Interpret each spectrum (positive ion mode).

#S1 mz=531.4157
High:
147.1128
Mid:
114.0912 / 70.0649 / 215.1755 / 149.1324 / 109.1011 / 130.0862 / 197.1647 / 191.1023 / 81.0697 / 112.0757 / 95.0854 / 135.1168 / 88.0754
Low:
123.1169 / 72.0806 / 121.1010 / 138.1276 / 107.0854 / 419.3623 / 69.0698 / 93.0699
Ion formula C32H55N2O4+; adduct and structure open. Class: Prenol lipids. Confidence 0.95. RT 16.3 min.
Peak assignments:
419.3623 = C26H47N2O2+
215.1755 = C11H23N2O2+
197.1647 = C11H21N2O+
191.1023 = C7H15N2O4+
149.1324 = C11H17+
147.1128 = C6H15N2O2+
138.1276 = C9H16N+
135.1168 = C10H15+
130.0862 = C6H12NO2+
123.1169 = C9H15+
121.1010 = C9H13+
114.0912 = C6H12NO+
112.0757 = C6H10NO+
109.1011 = C8H13+
107.0854 = C8H11+
95.0854 = C7H11+
93.0699 = C7H9+
88.0754 = C4H10NO+
81.0697 = C6H9+
72.0806 = C4H10N+
70.0649 = C4H8N+
69.0698 = C5H9+

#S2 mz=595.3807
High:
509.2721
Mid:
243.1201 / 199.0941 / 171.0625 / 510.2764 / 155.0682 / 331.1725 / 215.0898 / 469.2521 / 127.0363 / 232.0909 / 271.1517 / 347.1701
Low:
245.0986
Likely formula C31H56O9 ([M+Na]+, ion C31H56NaO9+). Confidence 0.95. RT 19.4 min.
Candidates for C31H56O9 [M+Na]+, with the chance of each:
CCCCCCC(C)(C)c1ccc(OCCOCCOCCOCCOCCOCCOCCOCCO)cc1 (34%)
CCC(C)(C)CC(C)(C)c1ccc(OCCOCCOCCOCCOCCOCCOCCOCCO)cc1 (in silico) (3%)
other (63%)
Peak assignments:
509.2721 = C25H42NaO9+ (C6H14 lost)
347.1701 = C16H27O8+
331.1725 = C14H28NaO7+
271.1517 = C12H24NaO5+
245.0986 = C9H18NaO6+
243.1201 = C10H20NaO5+
215.0898 = C8H16NaO5+
199.0941 = C8H16NaO4+
171.0625 = C6H12NaO4+
155.0682 = C6H12NaO3+
127.0363 = C4H8NaO3+

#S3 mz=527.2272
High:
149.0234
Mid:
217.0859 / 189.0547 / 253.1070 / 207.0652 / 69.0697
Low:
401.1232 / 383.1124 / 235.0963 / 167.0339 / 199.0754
Ion formula probably C29H35O9+. Confidence 0.64. RT 18.0 min.
Peak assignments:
401.1232 = C21H21O8+
383.1124 = C21H19O7+
253.1070 = C13H17O5+
235.0963 = C13H15O4+
217.0859 = C13H13O3+
207.0652 = C11H11O4+
189.0547 = C11H9O3+
167.0339 = C8H7O4+
149.0234 = C8H5O3+
69.0697 = C5H9+

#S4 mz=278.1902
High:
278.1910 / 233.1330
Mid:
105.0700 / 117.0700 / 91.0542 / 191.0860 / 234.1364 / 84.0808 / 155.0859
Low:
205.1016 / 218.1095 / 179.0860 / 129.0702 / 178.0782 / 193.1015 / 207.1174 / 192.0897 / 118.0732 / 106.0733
Ion formula C20H24N+; adduct and structure open. Confidence 1.00. RT 10.0 min.
Peak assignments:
278.1910 = precursor
233.1330 = C18H17+ (C2H7N lost)
218.1095 = C17H14+•
207.1174 = C16H15+ (C4H9N lost)
205.1016 = C16H13+ (C4H11N lost)
193.1015 = C15H13+ (C5H11N lost)
191.0860 = C15H11+ (C5H13N lost)
179.0860 = C14H11+ (C6H13N lost)
155.0859 = C12H11+
129.0702 = C10H9+
117.0700 = C9H9+
105.0700 = C8H9+
91.0542 = C7H7+
84.0808 = C5H10N+

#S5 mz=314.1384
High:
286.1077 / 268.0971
Likely formula C18H19NO4 ([M+H]+, ion C18H20NO4+). Confidence 0.93. RT 16.0 min.
Candidates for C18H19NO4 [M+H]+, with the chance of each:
Coumarin 314, CCOC(=O)c1cc2cc3c4c(c2oc1=O)CCCN4CCC3 (36%)
other (64%)
Peak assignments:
286.1077 = C16H16NO4+ (C2H4 lost)
268.0971 = C16H14NO3+ (C2H6O lost)

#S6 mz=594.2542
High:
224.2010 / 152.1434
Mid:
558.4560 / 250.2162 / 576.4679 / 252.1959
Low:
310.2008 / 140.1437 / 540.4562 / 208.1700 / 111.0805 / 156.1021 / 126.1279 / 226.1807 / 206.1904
Ion formula C29H40NO12+; adduct and structure open. This ion alone may not settle the call. Confidence 0.93. RT 15.0 min.
Peak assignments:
310.2008 = C17H28NO4+
252.1959 = C15H26NO2+
250.2162 = C16H28NO+
224.2010 = C14H26NO+
152.1434 = C10H18N+

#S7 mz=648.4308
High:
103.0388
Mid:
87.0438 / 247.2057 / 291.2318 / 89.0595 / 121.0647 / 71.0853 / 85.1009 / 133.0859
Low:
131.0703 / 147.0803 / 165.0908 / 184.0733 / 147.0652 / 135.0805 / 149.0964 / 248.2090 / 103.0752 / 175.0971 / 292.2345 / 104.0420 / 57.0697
Level 3: related to the [M+NH4]+ ion of Nonoxynol-9, CCCCCCCCCc1ccc(OCCOCCOCCOCCOCCOCCOCCOCCOCCO)cc1, with +O -H2 (+13.9793 Da). (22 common, 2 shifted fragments) Likely C33H58O11, observed as [M+NH4]+. The link is tentative. RT 19.4 min.
Peak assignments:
291.2318 = C19H31O2+
247.2057 = C17H27O+
175.0971 = C8H15O4+
165.0908 = C10H13O2+
149.0964 = C10H13O+
147.0803 = C10H11O+
147.0652 = C6H11O4+
135.0805 = C9H11O+
133.0859 = C6H13O3+
131.0703 = C6H11O3+
121.0647 = C8H9O+
103.0388 = C4H7O3+
89.0595 = C4H9O2+
87.0438 = C4H7O2+
85.1009 = C6H13+
71.0853 = C5H11+
57.0697 = C4H9+

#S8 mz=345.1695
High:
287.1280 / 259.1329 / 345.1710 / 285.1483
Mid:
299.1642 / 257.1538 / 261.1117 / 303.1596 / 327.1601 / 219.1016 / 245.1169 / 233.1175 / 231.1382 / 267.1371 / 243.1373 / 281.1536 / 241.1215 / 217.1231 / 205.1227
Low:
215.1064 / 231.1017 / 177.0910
Ion formula C20H25O5+; adduct and structure open. Confidence 1.00. RT 11.1 min.
Peak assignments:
345.1710 = precursor
303.1596 = C18H23O4+ (C2H2O lost)
299.1642 = C19H23O3+ (CH2O2 lost)
287.1280 = C17H19O4+ (C3H6O lost)
285.1483 = C18H21O3+ (C2H4O2 lost)
281.1536 = C19H21O2+ (CH2O2 + H2O lost)
267.1371 = C18H19O2+ (C2H6O3 lost)
261.1117 = C15H17O4+ (C5H8O lost)
259.1329 = C16H19O3+ (C4H6O2 lost)
257.1538 = C17H21O2+ (C3H4O3 lost)
245.1169 = C15H17O3+
243.1373 = C16H19O2+
241.1215 = C16H17O2+
233.1175 = C14H17O3+
231.1382 = C15H19O2+
231.1017 = C14H15O3+
219.1016 = C13H15O3+
217.1231 = C14H17O2+
215.1064 = C14H15O2+
205.1227 = C13H17O2+
177.0910 = C11H13O2+

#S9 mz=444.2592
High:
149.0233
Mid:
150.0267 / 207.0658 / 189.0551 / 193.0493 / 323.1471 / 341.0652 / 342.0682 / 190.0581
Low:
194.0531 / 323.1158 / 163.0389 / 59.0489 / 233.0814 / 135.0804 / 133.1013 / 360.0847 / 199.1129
Likely formula C22H34O8 ([M+NH4]+, ion C22H38NO8+). Confidence 0.97. RT 12.4 min.
Peak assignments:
233.0814 = C13H13O4+
207.0658 = C11H11O4+
193.0493 = C10H9O4+
189.0551 = C11H9O3+
163.0389 = C9H7O3+
149.0233 = C8H5O3+
135.0804 = C9H11O+
133.1013 = C10H13+
59.0489 = C3H7O+

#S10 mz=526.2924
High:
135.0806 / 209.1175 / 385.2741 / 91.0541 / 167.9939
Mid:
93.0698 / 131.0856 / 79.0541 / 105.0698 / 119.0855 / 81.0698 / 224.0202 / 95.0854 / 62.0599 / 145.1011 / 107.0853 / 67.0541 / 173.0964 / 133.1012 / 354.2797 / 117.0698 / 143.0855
Lipid: LPE 22:6 (C27H44NO7P, [M+H]+). The chain is known only by its carbons and double bonds. RT 17.9 min.
Peak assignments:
385.2741 = C25H37O3+
354.2797 = C24H36NO+
209.1175 = C12H17O3+
173.0964 = C12H13O+
145.1011 = C11H13+
143.0855 = C11H11+
135.0806 = C9H11O+
133.1012 = C10H13+
131.0856 = C10H11+
119.0855 = C9H11+
117.0698 = C9H9+
107.0853 = C8H11+
105.0698 = C8H9+
95.0854 = C7H11+
93.0698 = C7H9+
91.0541 = C7H7+
81.0698 = C6H9+
79.0541 = C6H7+
67.0541 = C5H7+
62.0599 = C2H8NO+

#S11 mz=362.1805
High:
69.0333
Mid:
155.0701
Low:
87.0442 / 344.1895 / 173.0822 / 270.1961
Likely formula C16H24O8 ([M+NH4]+, ion C16H28NO8+). Confidence 0.99. RT 12.8 min.
Candidates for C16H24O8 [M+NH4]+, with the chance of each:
CC1CC(=O)OC(C)CC(=O)OC(C)CC(=O)OC(C)CC(=O)O1 (48%)
CC=CC(=O)OC(C)CC(=O)OC(C)CC(=O)OC(C)CC(=O)O (in silico) (3%)
other (49%)
Peak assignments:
155.0701 = C8H11O3+
87.0442 = C4H7O2+
69.0333 = C4H5O+

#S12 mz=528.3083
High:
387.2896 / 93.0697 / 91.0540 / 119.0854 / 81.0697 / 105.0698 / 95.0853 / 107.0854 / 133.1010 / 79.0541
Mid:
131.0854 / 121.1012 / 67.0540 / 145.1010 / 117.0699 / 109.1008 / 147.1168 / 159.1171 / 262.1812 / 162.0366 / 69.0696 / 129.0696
[M+H]+ of LPE 22:5, C27H46NO7P (rule-based lipid annotation). Double-bond position and branching are not determined. RT 18.3 min.
Peak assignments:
387.2896 = C25H39O3+
159.1171 = C12H15+
147.1168 = C11H15+
145.1010 = C11H13+
133.1010 = C10H13+
131.0854 = C10H11+
129.0696 = C10H9+
121.1012 = C9H13+
119.0854 = C9H11+
117.0699 = C9H9+
109.1008 = C8H13+
107.0854 = C8H11+
105.0698 = C8H9+
95.0853 = C7H11+
93.0697 = C7H9+
91.0540 = C7H7+
81.0697 = C6H9+
79.0541 = C6H7+
69.0696 = C5H9+
67.0540 = C5H7+

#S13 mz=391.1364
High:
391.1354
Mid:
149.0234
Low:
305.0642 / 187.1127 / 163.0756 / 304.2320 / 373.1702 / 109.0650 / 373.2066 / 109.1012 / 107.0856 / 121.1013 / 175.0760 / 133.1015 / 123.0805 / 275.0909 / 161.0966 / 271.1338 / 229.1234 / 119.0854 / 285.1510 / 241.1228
Ion formula C18H24NaO8+; adduct and structure open. Confidence 0.90. RT 13.3 min.
Peak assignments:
391.1354 = precursor
275.0909 = C15H15O5+
241.1228 = C16H17O2+
175.0760 = C11H11O2+
163.0756 = C10H11O2+
161.0966 = C11H13O+
149.0234 = C8H5O3+
133.1015 = C10H13+
123.0805 = C8H11O+
121.1013 = C9H13+
119.0854 = C9H11+
109.1012 = C8H13+
109.0650 = C7H9O+
107.0856 = C8H11+

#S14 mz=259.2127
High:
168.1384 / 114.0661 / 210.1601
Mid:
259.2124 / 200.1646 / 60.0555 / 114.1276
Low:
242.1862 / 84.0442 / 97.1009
Likely formula C12H26N4O2 ([M+H]+, ion C12H27N4O2+). Confidence 0.85. RT 6.4 min.
Peak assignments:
259.2124 = precursor
242.1862 = C12H24N3O2+ (NH3 lost)
210.1601 = C11H20N3O+ (CH7NO lost)
200.1646 = C11H22NO2+ (CH5N3 lost)
168.1384 = C10H18NO+ (C2H9N3O lost)
114.1276 = C7H16N+
114.0661 = C4H8N3O+
84.0442 = C4H6NO+

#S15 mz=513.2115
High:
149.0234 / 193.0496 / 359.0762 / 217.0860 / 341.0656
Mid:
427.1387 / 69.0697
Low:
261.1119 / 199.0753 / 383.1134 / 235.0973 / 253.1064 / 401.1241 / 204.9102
Ion formula probably C28H33O9+. Confidence 0.56. RT 17.5 min.
Peak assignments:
427.1387 = C23H23O8+ (C5H10O lost)
383.1134 = C21H19O7+
359.0762 = C18H15O8+
341.0656 = C18H13O7+
261.1119 = C15H17O4+
217.0860 = C13H13O3+
199.0753 = C13H11O2+
193.0496 = C10H9O4+
149.0234 = C8H5O3+
69.0697 = C5H9+

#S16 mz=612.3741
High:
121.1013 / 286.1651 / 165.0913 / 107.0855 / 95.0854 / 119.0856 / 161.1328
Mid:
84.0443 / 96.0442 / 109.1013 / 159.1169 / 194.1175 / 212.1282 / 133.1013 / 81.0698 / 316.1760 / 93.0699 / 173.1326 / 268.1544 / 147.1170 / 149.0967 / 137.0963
Ion formula C32H54NO10+; adduct and structure open. Confidence 0.98. RT 8.1 min.
Peak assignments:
316.1760 = C15H26NO6+
286.1651 = C14H24NO5+
268.1544 = C14H22NO4+
212.1282 = C11H18NO3+
194.1175 = C11H16NO2+
173.1326 = C13H17+
165.0913 = C10H13O2+
161.1328 = C12H17+
159.1169 = C12H15+
149.0967 = C10H13O+
147.1170 = C11H15+
137.0963 = C9H13O+
133.1013 = C10H13+
121.1013 = C9H13+
119.0856 = C9H11+
109.1013 = C8H13+
107.0855 = C8H11+
96.0442 = C5H6NO+
95.0854 = C7H11+
93.0699 = C7H9+
84.0443 = C4H6NO+
81.0698 = C6H9+

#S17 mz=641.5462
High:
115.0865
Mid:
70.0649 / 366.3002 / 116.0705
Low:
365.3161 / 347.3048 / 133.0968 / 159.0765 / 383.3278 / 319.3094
Likely formula C37H72N2O6 ([M+H]+, ion C37H73N2O6+). Confidence 0.92. RT 20.1 min.
Candidates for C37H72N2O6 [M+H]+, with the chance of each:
CC(C)CCCCCCCCCCCC(CC(=O)NC(CCCN)C(=O)O)OC(=O)CC(O)CCCCCCCCCC(C)C (in silico) (12%)
CC(C)CCCCCCCCCCCC(O)CC(=O)NC(CCCN)C(=O)OC(CCCCCCCCCC(C)C)CC(=O)O (in silico) (4%)
other (84%)
Peak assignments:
366.3002 = C22H40NO3+
365.3161 = C22H41N2O2+
347.3048 = C22H39N2O+
159.0765 = C6H11N2O3+
133.0968 = C5H13N2O2+
116.0705 = C5H10NO2+
115.0865 = C5H11N2O+
70.0649 = C4H8N+

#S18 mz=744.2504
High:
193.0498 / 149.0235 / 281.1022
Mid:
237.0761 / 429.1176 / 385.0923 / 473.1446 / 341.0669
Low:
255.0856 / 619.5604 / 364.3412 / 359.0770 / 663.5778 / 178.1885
Likely formula C36H38O16 ([M+NH4]+, ion C36H42NO16+). Class: Carboxylic acids and derivatives. Confidence 0.96. RT 15.2 min.
Peak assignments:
473.1446 = C24H25O10+
429.1176 = C22H21O9+
385.0923 = C20H17O8+
341.0669 = C21H11NO4+•
281.1022 = C14H17O6+
255.0856 = C12H15O6+
237.0761 = C12H13O5+
193.0498 = C10H9O4+
149.0235 = C8H5O3+

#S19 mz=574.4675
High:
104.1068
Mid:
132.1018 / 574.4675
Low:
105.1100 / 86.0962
Ion formula C32H64NO7+; adduct and structure open. Confidence 0.91. RT 20.0 min.
Peak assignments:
574.4675 = precursor
132.1018 = C6H14NO2+
104.1068 = C5H14NO+

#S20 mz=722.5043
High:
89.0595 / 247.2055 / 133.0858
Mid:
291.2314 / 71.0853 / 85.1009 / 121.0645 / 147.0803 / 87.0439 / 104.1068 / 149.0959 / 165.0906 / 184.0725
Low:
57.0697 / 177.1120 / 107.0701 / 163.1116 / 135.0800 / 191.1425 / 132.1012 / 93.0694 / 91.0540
Ion formula C37H72NO12+; adduct and structure open. Confidence 0.98. RT 19.3 min.
Peak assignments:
291.2314 = C19H31O2+
247.2055 = C17H27O+
191.1425 = C13H19O+
184.0725 = C9H12O4+•
177.1120 = C8H17O4+
165.0906 = C10H13O2+
163.1116 = C11H15O+
149.0959 = C10H13O+
147.0803 = C10H11O+
135.0800 = C9H11O+
133.0858 = C6H13O3+
121.0645 = C8H9O+
107.0701 = C4H11O3+
93.0694 = C7H9+
91.0540 = C7H7+
89.0595 = C4H9O2+
87.0439 = C4H7O2+
85.1009 = C6H13+
71.0853 = C5H11+
57.0697 = C4H9+

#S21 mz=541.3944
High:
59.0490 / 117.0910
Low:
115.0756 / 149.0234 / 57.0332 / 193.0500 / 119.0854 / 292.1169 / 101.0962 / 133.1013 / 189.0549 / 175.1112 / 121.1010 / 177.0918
Ion formula C27H57O10+; adduct and structure open. Confidence 0.95. RT 14.2 min.
Peak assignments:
193.0500 = C10H9O4+
149.0234 = C8H5O3+
117.0910 = C6H13O2+
115.0756 = C6H11O2+
59.0490 = C3H7O+
57.0332 = C3H5O+

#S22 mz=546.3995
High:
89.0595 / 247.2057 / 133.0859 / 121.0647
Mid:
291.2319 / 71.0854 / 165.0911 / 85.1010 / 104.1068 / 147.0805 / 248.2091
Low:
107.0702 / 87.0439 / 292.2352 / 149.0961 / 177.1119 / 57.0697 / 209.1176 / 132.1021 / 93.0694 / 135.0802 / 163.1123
Ion formula C29H56NO8+; adduct and structure open. Confidence 1.00. RT 19.5 min.
Peak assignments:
291.2319 = C19H31O2+
247.2057 = C17H27O+
209.1176 = C12H17O3+
165.0911 = C10H13O2+
163.1123 = C11H15O+
149.0961 = C10H13O+
147.0805 = C10H11O+
135.0802 = C9H11O+
121.0647 = C8H9O+
107.0702 = C4H11O3+
93.0694 = C7H9+
87.0439 = C4H7O2+
85.1010 = C6H13+
71.0854 = C5H11+
57.0697 = C4H9+

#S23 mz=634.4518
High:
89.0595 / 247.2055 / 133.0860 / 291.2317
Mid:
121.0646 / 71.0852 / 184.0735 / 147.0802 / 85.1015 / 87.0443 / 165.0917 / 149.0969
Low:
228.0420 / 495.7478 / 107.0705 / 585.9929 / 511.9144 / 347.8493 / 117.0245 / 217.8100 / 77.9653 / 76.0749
Ion formula C33H64NO10+; adduct and structure open. Confidence 1.00. RT 19.4 min.
Peak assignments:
291.2317 = C19H31O2+
247.2055 = C17H27O+
184.0735 = C9H12O4+•
165.0917 = C10H13O2+
147.0802 = C10H11O+
133.0860 = C6H13O3+
121.0646 = C8H9O+
107.0705 = C4H11O3+
89.0595 = C4H9O2+
87.0443 = C4H7O2+
85.1015 = C6H13+
71.0852 = C5H11+

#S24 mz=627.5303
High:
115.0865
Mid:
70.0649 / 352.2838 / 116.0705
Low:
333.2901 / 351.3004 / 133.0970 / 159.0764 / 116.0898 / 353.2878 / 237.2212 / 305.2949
Likely formula C36H70N2O6 ([M+H]+, ion C36H71N2O6+). Confidence 0.91. RT 19.8 min.
Peak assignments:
352.2838 = C21H38NO3+
351.3004 = C21H39N2O2+
333.2901 = C21H37N2O+
133.0970 = C5H13N2O2+
116.0705 = C5H10NO2+
115.0865 = C5H11N2O+
70.0649 = C4H8N+

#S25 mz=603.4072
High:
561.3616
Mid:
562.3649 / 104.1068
Ion formula C30H60NaO10+; adduct and structure open. This ion alone may not settle the call. Confidence 0.94. RT 18.5 min.
Peak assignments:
561.3616 = C27H54NaO10+ (C3H6 lost)

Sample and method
Source given for the study: environmental samples
Mass spectrometer: Q Exactive
Preparation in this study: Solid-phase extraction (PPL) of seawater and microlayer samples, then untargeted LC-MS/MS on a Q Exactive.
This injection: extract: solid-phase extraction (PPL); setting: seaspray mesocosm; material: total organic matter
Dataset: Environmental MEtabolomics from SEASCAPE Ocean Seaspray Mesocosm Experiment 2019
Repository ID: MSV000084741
